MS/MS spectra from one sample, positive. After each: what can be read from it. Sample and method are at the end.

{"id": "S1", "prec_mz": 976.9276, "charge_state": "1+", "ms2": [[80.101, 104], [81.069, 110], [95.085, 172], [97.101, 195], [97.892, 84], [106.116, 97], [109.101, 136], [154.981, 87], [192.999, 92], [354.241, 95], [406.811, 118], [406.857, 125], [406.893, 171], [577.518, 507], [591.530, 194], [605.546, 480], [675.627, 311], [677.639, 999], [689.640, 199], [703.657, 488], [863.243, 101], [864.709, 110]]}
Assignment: Level 3: TG 59:1 | C62H118O6 | [M+NH4]+. Observed at 17.0 min. Energy setting: 27.

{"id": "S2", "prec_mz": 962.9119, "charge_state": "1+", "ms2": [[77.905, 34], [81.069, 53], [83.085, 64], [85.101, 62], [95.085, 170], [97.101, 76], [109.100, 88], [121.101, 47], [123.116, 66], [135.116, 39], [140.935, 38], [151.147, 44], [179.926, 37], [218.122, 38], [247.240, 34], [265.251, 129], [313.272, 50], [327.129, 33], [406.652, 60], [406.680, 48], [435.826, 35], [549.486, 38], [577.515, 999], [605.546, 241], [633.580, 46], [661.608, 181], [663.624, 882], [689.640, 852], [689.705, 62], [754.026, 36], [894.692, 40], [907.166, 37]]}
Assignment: Level 3: TG 58:1 | C61H116O6 | [M+NH4]+. Observed at 17.0 min. Energy setting: 27.

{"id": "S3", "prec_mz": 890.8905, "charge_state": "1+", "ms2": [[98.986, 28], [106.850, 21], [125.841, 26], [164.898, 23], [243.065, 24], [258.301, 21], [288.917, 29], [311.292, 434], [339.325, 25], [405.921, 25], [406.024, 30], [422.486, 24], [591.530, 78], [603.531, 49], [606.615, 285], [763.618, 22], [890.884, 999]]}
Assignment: No annotation. Observed at 17.0 min. Energy setting: 27.

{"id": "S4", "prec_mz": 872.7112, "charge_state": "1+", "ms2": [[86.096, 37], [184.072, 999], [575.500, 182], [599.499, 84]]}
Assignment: Lipid: PC 42:1 (C50H98NO8P, [M+H]+). Observed at 17.0 min. Energy setting: 27.

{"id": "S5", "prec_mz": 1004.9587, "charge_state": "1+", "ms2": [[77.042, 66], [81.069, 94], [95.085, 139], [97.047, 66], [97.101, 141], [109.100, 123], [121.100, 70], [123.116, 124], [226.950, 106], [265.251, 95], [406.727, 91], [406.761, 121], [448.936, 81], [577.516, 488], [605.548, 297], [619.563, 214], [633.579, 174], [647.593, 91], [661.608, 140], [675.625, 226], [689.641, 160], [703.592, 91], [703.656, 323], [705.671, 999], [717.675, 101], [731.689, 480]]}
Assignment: Lipid: TG 61:1 (C64H122O6, [M+NH4]+). Observed at 17.0 min. Energy setting: 27.

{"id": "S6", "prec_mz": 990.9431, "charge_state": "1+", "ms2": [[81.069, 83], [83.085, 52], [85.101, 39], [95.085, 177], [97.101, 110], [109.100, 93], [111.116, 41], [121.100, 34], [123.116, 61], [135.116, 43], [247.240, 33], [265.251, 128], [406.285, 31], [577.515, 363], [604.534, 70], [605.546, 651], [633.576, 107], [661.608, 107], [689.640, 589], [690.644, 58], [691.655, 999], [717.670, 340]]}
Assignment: triacylglycerol; TG 60:1; C63H120O6; [M+NH4]+. Observed at 17.0 min. Energy setting: 27.

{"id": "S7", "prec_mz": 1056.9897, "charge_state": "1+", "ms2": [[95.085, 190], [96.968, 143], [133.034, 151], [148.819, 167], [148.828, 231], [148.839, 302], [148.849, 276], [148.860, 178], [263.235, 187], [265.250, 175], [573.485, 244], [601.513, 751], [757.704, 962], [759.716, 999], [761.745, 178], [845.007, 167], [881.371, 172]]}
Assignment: Tentative composition C68H130NO6+. Observed at 17.0 min. Energy setting: 27.

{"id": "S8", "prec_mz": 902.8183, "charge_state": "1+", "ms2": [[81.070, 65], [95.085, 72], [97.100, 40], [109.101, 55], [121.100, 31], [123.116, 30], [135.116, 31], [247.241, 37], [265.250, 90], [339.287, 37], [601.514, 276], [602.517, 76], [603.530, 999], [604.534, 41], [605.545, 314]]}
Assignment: Level 3: TG 54:3 | C57H104O6 | [M+NH4]+. Observed at 17.0 min. Energy setting: 27.

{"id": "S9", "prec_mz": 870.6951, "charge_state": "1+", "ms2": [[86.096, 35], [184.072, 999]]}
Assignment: [M+H]+ of PC 42:2, C50H96NO8P (rule-based lipid annotation). Observed at 17.0 min. Energy setting: 27.

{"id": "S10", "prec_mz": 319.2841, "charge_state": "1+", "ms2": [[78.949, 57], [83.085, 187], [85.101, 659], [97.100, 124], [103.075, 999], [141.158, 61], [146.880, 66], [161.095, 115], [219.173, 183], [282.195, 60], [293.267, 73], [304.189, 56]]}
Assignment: Likely formula C18H38O4 ([M+H]+, ion C18H39O4+). Class: Organooxygen compounds. Observed at 17.0 min. Energy setting: 27.
Structure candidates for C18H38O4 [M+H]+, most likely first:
11% 1-[2-[2-(2-methoxyethoxy)ethoxy]ethoxy]undecane, CCCCCCCCCCCOCCOCCOCCOC
89% not listed

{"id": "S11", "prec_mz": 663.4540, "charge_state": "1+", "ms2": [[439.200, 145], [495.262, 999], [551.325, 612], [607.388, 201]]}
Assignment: Neutral formula C42H63O4P ([M+H]+); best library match Tris(2,4-di-tert-butylphenyl)phosphate, SMILES CC(C)(C)c1ccc(OP(=O)(Oc2ccc(C(C)(C)C)cc2C(C)(C)C)Oc2ccc(C(C)(C)C)cc2C(C)(C)C)c(C(C)(C)C)c1. (Organic acids and derivatives > Organic phosphoric acids and derivatives). Observed at 17.0 min. Energy setting: 27.

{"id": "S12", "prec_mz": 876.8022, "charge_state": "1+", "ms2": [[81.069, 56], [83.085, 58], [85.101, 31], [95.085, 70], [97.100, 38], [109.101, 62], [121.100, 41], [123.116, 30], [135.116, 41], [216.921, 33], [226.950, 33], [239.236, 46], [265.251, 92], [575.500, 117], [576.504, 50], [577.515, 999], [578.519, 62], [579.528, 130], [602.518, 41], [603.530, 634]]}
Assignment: Level 3: TG 52:2 | C55H102O6 | [M+NH4]+. Only the total of carbons and double bonds is known. Observed at 17.0 min. Energy setting: 27.

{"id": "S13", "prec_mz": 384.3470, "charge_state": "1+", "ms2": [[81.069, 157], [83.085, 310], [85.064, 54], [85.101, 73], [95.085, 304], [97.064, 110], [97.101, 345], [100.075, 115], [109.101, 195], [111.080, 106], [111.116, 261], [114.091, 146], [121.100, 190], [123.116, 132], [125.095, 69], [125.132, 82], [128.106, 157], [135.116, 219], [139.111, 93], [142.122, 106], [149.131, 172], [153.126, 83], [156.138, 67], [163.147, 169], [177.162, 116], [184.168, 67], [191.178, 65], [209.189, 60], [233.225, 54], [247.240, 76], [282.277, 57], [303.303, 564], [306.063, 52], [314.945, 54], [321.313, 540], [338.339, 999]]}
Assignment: Likely formula C23H45NO3 ([M+H]+, ion C23H46NO3+). Observed at 17.0 min. Energy setting: 27.

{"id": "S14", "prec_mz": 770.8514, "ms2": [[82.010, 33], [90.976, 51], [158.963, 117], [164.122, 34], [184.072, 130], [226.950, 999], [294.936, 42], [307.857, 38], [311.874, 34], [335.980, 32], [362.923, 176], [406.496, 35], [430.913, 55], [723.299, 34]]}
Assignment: Not annotated. Observed at 17.0 min. Energy setting: 27.

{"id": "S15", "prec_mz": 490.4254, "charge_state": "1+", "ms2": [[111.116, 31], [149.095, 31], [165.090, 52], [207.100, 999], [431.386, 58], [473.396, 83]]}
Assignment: Formula C31H52O3, ion [M+NH4]+. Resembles alpha-TOCHOPHERYL ACETATE (CC(=O)Oc1c(C)c(C)c2c(c1C)CCC(C)(CCCC(C)CCCC(C)CCCC(C)C)O2) but not peak for peak; possibly an isomer. The spectrum does not place double bonds or branches. Class: Lipids and lipid-like molecules / Prenol lipids. Observed at 17.0 min. Energy setting: 27.

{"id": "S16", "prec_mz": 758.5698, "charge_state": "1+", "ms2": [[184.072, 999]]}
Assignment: Lipid PC 34:2 (C42H80NO8P, [M+H]+); chains and positions are not fixed. Observed at 17.0 min. Energy setting: 27.

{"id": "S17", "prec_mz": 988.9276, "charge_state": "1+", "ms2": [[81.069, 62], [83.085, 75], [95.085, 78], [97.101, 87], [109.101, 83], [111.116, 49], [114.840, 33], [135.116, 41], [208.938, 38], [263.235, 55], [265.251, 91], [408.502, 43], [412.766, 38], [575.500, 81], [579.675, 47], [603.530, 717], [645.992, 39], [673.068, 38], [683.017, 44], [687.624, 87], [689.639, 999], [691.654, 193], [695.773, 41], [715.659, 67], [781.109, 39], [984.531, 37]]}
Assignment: Lipid: TG 60:2 (C63H118O6, [M+NH4]+). Observed at 17.0 min. Energy setting: 27.

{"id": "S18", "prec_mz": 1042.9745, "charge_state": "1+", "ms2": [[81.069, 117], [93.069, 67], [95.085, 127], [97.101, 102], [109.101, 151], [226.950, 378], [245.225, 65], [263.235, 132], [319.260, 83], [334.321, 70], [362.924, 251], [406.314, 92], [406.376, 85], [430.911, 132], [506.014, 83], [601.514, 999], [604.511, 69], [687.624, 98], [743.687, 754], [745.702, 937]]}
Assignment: Likely formula C67H124O6 ([M+NH4]+, ion C67H128NO6+). Class: Glycerolipids. Observed at 17.0 min. Energy setting: 27.

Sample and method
Species: Helicoverpa armigera
Instrument: Thermo Fusion Tribrid Orbitrap
Medium: artificial diet
Time: mid response (12-24 h)
Material: whole larvae
Method: positive mode
Treatment: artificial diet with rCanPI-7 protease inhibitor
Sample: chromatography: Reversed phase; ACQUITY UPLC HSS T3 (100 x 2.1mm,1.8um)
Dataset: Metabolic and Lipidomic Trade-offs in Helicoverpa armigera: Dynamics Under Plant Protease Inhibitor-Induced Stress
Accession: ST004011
